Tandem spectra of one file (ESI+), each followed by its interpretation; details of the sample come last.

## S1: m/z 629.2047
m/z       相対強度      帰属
163.0388  2
185.0424  12        C6H10NaO5+
287.1102  100       C11H20NaO7+
288.1121  12
289.1179  3
365.0836  43        C15H18NaO9+
366.0834  8
367.0942  4
Ion C26H38NaO16+, likely [M+Na]+ of C26H38O16; structure open. Estimated probability 0.96. Retention 1.8 min.

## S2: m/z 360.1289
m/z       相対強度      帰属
89.0402   2
102.0888  2
117.0335  2
123.1168  1
135.0443  14        C8H7O2+
144.0795  1
145.0276  10        C9H5O2+
163.0387  100       C9H7O3+ (loss of C6H15NO6)
164.0424  8
165.0418  1
181.0515  3
251.0216  1
287.0385  1
307.0843  7
308.0846  1
311.0411  1
325.0931  2
Ion formula C15H22NO9+; adduct and structure open. This ion alone may not settle the call. Estimated probability 0.93. Retention 1.3 min.

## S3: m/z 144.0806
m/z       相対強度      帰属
77.0392   1
89.0388   7         C7H5+ (loss of C3H5N)
90.0459   4
91.0540   25        C7H7+ (loss of C3H3N)
92.0578   2
102.0455  1
103.0540  9         C8H7+ (loss of C2H3N)
104.0550  2
105.0439  1
115.0541  75        C9H7+ (loss of CH3N)
116.0594  19
117.0584  51
118.0632  7
119.0695  1
126.0470  2
127.0538  9         C10H7+ (loss of NH3)
128.0503  11        C9H6N+ (loss of CH4)
129.0554  3
131.0488  1
134.0594  1
140.0490  1
141.0571  1
142.0649  17
144.0801  100       C10H10N+ precursor
Ion formula C10H10N+; adduct and structure open. Estimated probability 1.00. Retention 1.2 min.

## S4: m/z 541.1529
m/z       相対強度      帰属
217.0455  3
347.0953  100       C12H20NaO10+ (loss of C10H10O4)
348.1010  11
365.1056  3
451.1552  3
539.1370  13
539.2278  4
541.1519  35        C22H30NaO14+ precursor
Ion C22H30NaO14+, likely [M+Na]+ of C22H30O14; structure open. Estimated probability 0.98. Retention 2.7 min.

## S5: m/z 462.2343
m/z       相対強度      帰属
121.0282  8         C7H5O2+
133.0988  8
135.0801  23        C9H11O+
147.0799  9         C10H11O+
157.1012  7         C12H13+
158.0709  8
159.0781  13
159.1175  15        C12H15+
161.0955  22        C11H13O+
165.0904  12        C10H13O2+
173.1322  9         C13H17+
175.0755  19        C11H11O2+
175.1111  21        C12H15O+
187.1105  18
189.0916  9         C12H13O2+
189.1277  8         C13H17O+
193.0846  14
199.1119  18        C14H15O+
201.1263  19        C14H17O+
203.1067  28        C13H15O2+
211.1120  22        C15H15O+
217.1221  26        C14H17O2+
229.1207  22
247.1328  63        C15H19O3+
248.1367  11
265.1428  100       C15H21O4+ (loss of C6H15NO6)
266.1460  15
339.1129  9
Ion C21H36NO10+, likely [M+NH4]+ of C21H32O10; structure open. Estimated probability 0.97. Retention 1.9 min.
Chance of each structure for C21H32O10 [M+NH4]+: dihydrophaseic acid 4-O-glucoside, CC(C=CC1(O)C2(C)COC1(C)CC(OC1OC(CO)C(O)C(O)C1O)C2)=CC(=O)O: 0.27 | CC1C2(OC3OC(CO)C(O)C(O)C3O)CC34CC(=O)OC3(CC(O)C4C)C1(C)CO2: 0.05 | other: 0.68

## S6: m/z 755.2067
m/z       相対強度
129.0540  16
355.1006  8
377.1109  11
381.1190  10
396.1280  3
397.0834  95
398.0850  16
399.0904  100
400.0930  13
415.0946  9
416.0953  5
Not annotated. Retention 2.5 min.

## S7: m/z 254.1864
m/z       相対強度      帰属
81.0713   1
83.0614   5
95.0604   100       C5H7N2+ (loss of C8H17NO2)
96.0633   4
107.0843  1
112.0867  64        C5H10N3+ (loss of C8H14O2)
113.0906  2
218.1655  4         C13H20N3+ (loss of 2 H2O)
236.1756  16        C13H22N3O+ (loss of H2O)
237.1781  1
254.1875  7         C13H24N3O2+ precursor
Ion formula C13H24N3O2+; adduct and structure open. Estimated probability 1.00. Retention 1.2 min.

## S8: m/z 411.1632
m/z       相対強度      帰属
147.0432  17        C9H7O2+
162.0185  3
177.0065  3
203.0526  47        C6H12NaO6+
204.0488  3
205.0552  3
209.1176  4         C12H17O3+
231.0993  8         C12H16NaO3+ (loss of C6H12O6)
249.1074  5
409.1122  7
411.1632  100       C18H28NaO9+ precursor
Ion C18H28NaO9+, likely [M+Na]+ of C18H28O9; structure open. Estimated probability 0.94. Retention 2.8 min.
Chance of each structure for C18H28O9 [M+Na]+: beta-Glucopyranosyl-11-hydroxyjasmonic acid, CC(C=CCC1C(=O)CCC1CC(=O)O)OC1OC(CO)C(O)C(O)C1O: 0.10 | CC=CC(CC1C(=O)CCC1CC(=O)O)OC1OC(CO)C(O)C(O)C1O: 0.08 | other: 0.82

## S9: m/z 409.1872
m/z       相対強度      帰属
118.0648  2
132.0811  2
144.0804  6         C10H10N+
146.0596  26        C9H8NO+
147.0630  3
159.0910  5         C10H11N2+
160.0769  1
170.0592  3
188.0705  100       C11H10NO2+
189.0732  13
205.0963  17        C11H13N2O2+
206.1017  3
Ion formula C22H25N4O4+; adduct and structure open. Estimated probability 0.99. Retention 0.9 min.
Chance of each structure for C11H12N2O2 [2M+H]+: Tryptophan, NC(Cc1c[nH]c2ccccc12)C(=O)O: 0.30 | other: 0.70

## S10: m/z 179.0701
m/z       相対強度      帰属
91.0529   4
94.0416   19        C6H6O+•
107.0490  6         C7H7O+ (loss of C3H4O2)
122.0361  36        C7H6O2+•
136.0515  9
137.0589  100       C8H9O2+ (loss of C2H2O)
138.0647  6
179.0689  6         C10H11O3+ precursor
Ion formula C10H11O3+; adduct and structure open. Estimated probability 1.00. Retention 2.5 min.

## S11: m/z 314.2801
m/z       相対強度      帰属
72.0805   6         C4H10N+
84.0816   9         C5H10N+
98.0598   6         C5H8NO+
105.0700  3         C8H9+
107.0844  3
109.1007  9         C8H13+
112.1119  46        C7H14N+
123.1176  4         C9H15+ (loss of C8H21N3O2)
125.0726  4
129.1387  5         C7H17N2+ (loss of C10H19NO2)
133.1000  13
151.1131  8
171.0991  3
180.1384  12
208.1657  4
210.0585  4
222.1848  34        C14H24NO+ (loss of C3H12N2O)
223.1878  8
226.1768  8
240.1951  42        C14H26NO2+ (loss of C3H10N2)
241.1985  6
257.2252  7
279.2434  34        C17H31N2O+ (loss of H2O + NH3)
280.2477  9
296.2711  13
297.2542  64        C17H33N2O2+ (loss of NH3)
298.2571  11
314.2799  100       C17H36N3O2+ precursor
Ion C17H36N3O2+, likely [M+H]+ of C17H35N3O2; structure open. Estimated probability 0.94. Retention 1.9 min.

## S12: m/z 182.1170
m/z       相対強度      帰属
91.0541   5         C7H7+ (loss of C3H9NO2)
94.0420   11        C6H6O+•
103.0532  9         C8H7+ (loss of C2H9NO2)
105.0696  14        C8H9+ (loss of C2H7NO2)
110.0350  8
122.0364  24        C7H6O2+•
123.0338  5
133.0645  9         C9H9O+ (loss of CH7NO)
134.0722  3
135.0300  9
136.0555  5
137.0601  100       C8H9O2+ (loss of C2H7N)
138.0611  8
153.0398  6
180.0881  17
Ion formula C10H16NO2+; adduct and structure open. Likely class: Phenols. Estimated probability 0.99. Retention 0.7 min.

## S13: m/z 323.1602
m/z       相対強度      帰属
81.0337   2
89.0380   2
117.0333  19        C8H5O+
118.0346  3
130.0698  2
134.0363  2
135.0440  17        C8H7O2+ (loss of C8H16N2O3)
143.0762  3
144.0809  73        C10H10N+ (loss of C6H13NO5)
145.0277  89        C9H5O2+ (loss of C7H18N2O3)
145.0846  9
146.0326  9
149.0589  14        C9H9O2+ (loss of C7H14N2O3)
156.0803  7         C11H10N+ (loss of C5H13NO5)
158.0982  2
163.0390  65        C9H7O3+ (loss of C7H16N2O2)
164.0419  6
168.0804  2
174.0765  3
177.0544  100       C10H9O3+ (loss of C6H14N2O2)
178.0585  9
185.1073  5         C12H13N2+ (loss of C4H10O5)
186.0912  3
258.1119  3
276.1250  3
288.1212  2
305.1493  3
306.1329  2
Ion C16H23N2O5+, likely [M+H]+ of C16H22N2O5; structure open. Estimated probability 0.77. Retention 1.4 min.

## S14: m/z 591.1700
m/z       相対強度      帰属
145.0275  5         C9H5O2+
185.0411  32        C6H10NaO5+
186.0449  3
307.0787  100       C13H16NaO7+
308.0857  12        C13H17NaO7+•
309.0888  3
Ion formula C26H32NaO14+; adduct and structure open. Estimated probability 0.96. Retention 2.2 min.

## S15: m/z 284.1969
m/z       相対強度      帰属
80.0497   2
81.0450   38        C4H5N2+
82.0494   2
83.0612   2
95.0607   21        C5H7N2+ (loss of C9H19NO3)
96.0638   1
97.0774   2
97.1010   1
107.0602  37        C6H7N2+ (loss of C8H19NO3)
108.0626  3
124.0866  95        C6H10N3+ (loss of C8H16O3)
125.0706  87        C6H9N2O+ (loss of C8H17NO2)
126.0735  5
142.0973  79        C6H12N3O+ (loss of C8H14O2)
143.1005  4
248.1761  24        C14H22N3O+ (loss of 2 H2O)
249.1784  3
266.1861  100       C14H24N3O2+ (loss of H2O)
267.1890  14
284.1977  17        C14H26N3O3+ precursor
Ion formula C14H26N3O3+; adduct and structure open. Estimated probability 1.00. Retention 0.9 min.

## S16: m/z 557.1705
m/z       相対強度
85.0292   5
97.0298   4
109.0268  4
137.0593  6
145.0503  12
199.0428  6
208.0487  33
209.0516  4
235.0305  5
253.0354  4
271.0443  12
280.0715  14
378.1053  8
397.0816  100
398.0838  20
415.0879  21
Unknown. Retention 2.5 min.

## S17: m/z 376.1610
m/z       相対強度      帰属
81.0338   2
85.0293   8         C4H5O2+
97.0297   3
109.0268  3
121.0649  2
122.0366  2
127.0388  2
135.0461  2
137.0590  100       C8H9O2+
138.0630  8
145.0501  5         C6H9O4+
149.0603  9         C9H9O2+
151.0747  2
153.0553  22        C8H9O3+
163.0402  9
179.0697  11        C10H11O3+ (loss of C6H15NO6)
181.0860  10        C10H13O3+ (loss of C6H13NO6)
199.0948  4
216.0876  5
240.0898  2
246.0953  3
253.0343  2
271.0496  4
286.0934  3
Ion C16H26NO9+, likely [M+NH4]+ of C16H22O9; structure open. Estimated probability 0.96. Retention 2.4 min.

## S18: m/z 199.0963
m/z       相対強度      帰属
91.0551   7         C7H7+ (loss of C3H8O4)
103.0530  15
105.0418  7
110.0356  24        C6H6O2+•
121.0648  10        C8H9O+ (loss of C2H6O3)
137.0579  16
138.0317  30        C7H6O3+•
140.0466  7
149.0650  5
153.0539  100       C8H9O3+ (loss of C2H6O)
154.0558  6
Ion C10H15O4+, likely [M+H]+ of C10H14O4; structure open. Estimated probability 0.96. Retention 2.3 min.

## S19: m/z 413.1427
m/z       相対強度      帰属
120.0642  5
136.0613  100
137.0642  7
162.0411  75        C6H4N5O+
163.0411  8
281.0989  27        C10H13N6O4+ (*n1cnc2c(NC(=O)NC(C(=O)O)C(C)O)ncnc21)
N6-Threonylcarbamoyladenosine, C15H20N6O8, [M+H]+, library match (level 2). SMILES CC(O)C(NC(=O)Nc1ncnc2c1ncn2C1OC(CO)C(O)C1O)C(=O)O. Retention 2.3 min.

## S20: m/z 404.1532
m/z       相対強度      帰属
242.0988  6         C9H17NNaO5+ (loss of C6H10O5)
243.1040  2
287.1120  15        C13H19O7+ (loss of C2H8NNaO3)
288.1158  2
321.0782  1         C10H18NaO10+ (loss of C5H9N)
333.1195  3
404.1524  100       C15H27NNaO10+ precursor
Ion C15H27NNaO10+, likely [M+Na]+ of C15H27NO10; structure open. Estimated probability 0.92. Retention 0.7 min.
Chance of each structure for C15H27NO10 [M+Na]+: CC(C)(COC1OC(CO)C(O)C(O)C1O)C(O)C(=O)NCCC(=O)O: 0.19 | other: 0.81

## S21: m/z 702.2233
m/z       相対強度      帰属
135.0429  1
163.0391  100       C9H7O3+
164.0421  9
165.0407  2
181.0478  7
182.0516  2
307.0802  13        C15H15O7+
308.0835  3
325.0909  37        C15H17O8+
326.0935  7
343.1004  4
360.1273  2
362.0743  5
365.0848  61        C17H17O9+
366.0903  2
Ion C30H40NO18+, likely [M+NH4]+ of C30H36O18; structure open. Estimated probability 0.94. Retention 1.3 min.
Chance of each structure for C30H36O18 [M+NH4]+: O=C(C=Cc1ccc(O)c(O)c1)OCC1OC(OC23C=COC(OC4OC(CO)C(O)C(O)C4O)C2C(CO)=CC3=O)C(O)C(O)C1O (in silico): 0.13 | other: 0.87

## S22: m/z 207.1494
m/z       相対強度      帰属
72.0807   15        C4H10N+ (loss of C8H9NO)
91.0547   100       C7H7+ (loss of C5H12N2O)
92.0561   6
105.0698  8         C8H9+ (loss of C4H10N2O)
107.0491  3
117.0695  3
118.0651  3
119.0843  5
120.0783  3
129.0661  2
132.0806  2
136.0744  6
143.0865  2
146.0596  2
148.0756  4         C9H10NO+ (loss of C3H9N)
190.1222  22        C12H16NO+ (loss of NH3)
191.1254  3
Ion C12H19N2O+, likely [M+H]+ of C12H18N2O; structure open. Estimated probability 0.98. Retention 1.1 min.
Chance of each structure for C12H18N2O [M+H]+: N-(4-aminobutyl)-2-phenylacetamide, NCCCCNC(=O)Cc1ccccc1 (in silico): 0.21 | other: 0.79

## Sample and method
Source: Solanum lycopersicum
Instrument: maXis
Study design: Tomato samples from different sources (grocery store, farmer's market, home garden), product types (fresh, canned, sundried) and ripening days were profiled by untargeted LC-MS/MS for a food metabolomics class. The design allows comparison of storage time and product type.
Preparation in this study: Ethanol-water (19:1) extraction of frozen solid tomato; C18 reverse-phase UHPLC on Bruker maXis Impact, positive ESI, MS and MS/MS.
Setting: Grocery Store
Organic: yes
Method: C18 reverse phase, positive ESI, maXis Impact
Extract: ethanol-water (19:1)
Treatment: fresh
Time: day 4
Material: tomato fruit
Strain: cherry tomato
Data set: Sytem wide MS class 2018 Food group 2 tomato
